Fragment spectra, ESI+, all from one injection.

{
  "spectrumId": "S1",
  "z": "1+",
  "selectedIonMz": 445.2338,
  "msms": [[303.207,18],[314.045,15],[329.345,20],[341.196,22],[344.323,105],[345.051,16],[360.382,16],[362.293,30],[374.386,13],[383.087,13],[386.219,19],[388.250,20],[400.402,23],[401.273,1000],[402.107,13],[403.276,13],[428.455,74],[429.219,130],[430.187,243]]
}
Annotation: No annotation. Eluted at 7.5 min.

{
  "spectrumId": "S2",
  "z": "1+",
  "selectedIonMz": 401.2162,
  "msms": [[101.060,150,"C5H9O2+"],[111.044,482,"C6H7O2+"],[129.055,500,"C6H9O3+"],[147.065,60,"C6H11O4+"],[183.102,366,"C10H15O3+"],[201.112,1000,"C10H17O4+"],[255.159,82,"C14H23O4+"],[273.169,12],[311.149,23],[329.160,14],[401.219,44,"C20H33O8+ (precursor)"]]
}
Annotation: Ion formula C20H33O8+; adduct and structure open. Likely class: Carboxylic acids and derivatives. Eluted at 7.1 min.

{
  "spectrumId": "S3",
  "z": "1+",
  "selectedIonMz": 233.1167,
  "msms": [[107.049,63,"C7H7O+"],[111.044,24,"C6H7O2+"],[121.028,31,"C7H5O2+"],[121.064,7],[131.086,8],[133.064,13],[135.044,14],[135.080,225,"C9H11O+ (C5H6O2 lost)"],[145.065,25,"C10H9O+ (C4H8O2 lost)"],[147.081,14],[149.060,411,"C9H9O2+ (C5H8O lost)"],[149.096,24,"C10H13O+ (C4H4O2 lost)"],[159.080,71,"C11H11O+ (C3H6O2 lost)"],[159.116,10],[161.096,32,"C11H13O+ (C3H4O2 lost)"],[162.067,6],[163.075,69,"C10H11O2+ (C4H6O lost)"],[163.112,19,"C11H15O+ (C3H2O2 lost)"],[173.096,22,"C12H13O+ (C2H4O2 lost)"],[175.075,11],[175.112,14],[177.091,119,"C11H13O2+ (C3H4O lost)"],[177.128,15],[187.076,17,"C12H11O2+ (C2H6O lost)"],[187.112,94,"C13H15O+ (CH2O2 lost)"],[187.148,8],[189.090,9],[189.128,10],[191.107,191,"C12H15O2+ (C2H2O lost)"],[204.077,7],[205.086,125,"C12H13O3+ (C2H4 lost)"],[205.122,394,"C13H17O2+ (CO lost)"],[205.158,8],[215.106,39,"C14H15O2+ (H2O lost)"],[215.143,47],[233.117,1000,"C14H17O3+ (precursor)"]]
}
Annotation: Ion formula C14H17O3+; adduct and structure open. Eluted at 8.1 min.

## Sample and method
Sample origin: Homo sapiens
Acquired on: LTQ Orbitrap Velos
Method: lipidomics, positive mode
Time: 0 hours
Treatment: mock infection
Material: Calu-3 2B4 cells
Data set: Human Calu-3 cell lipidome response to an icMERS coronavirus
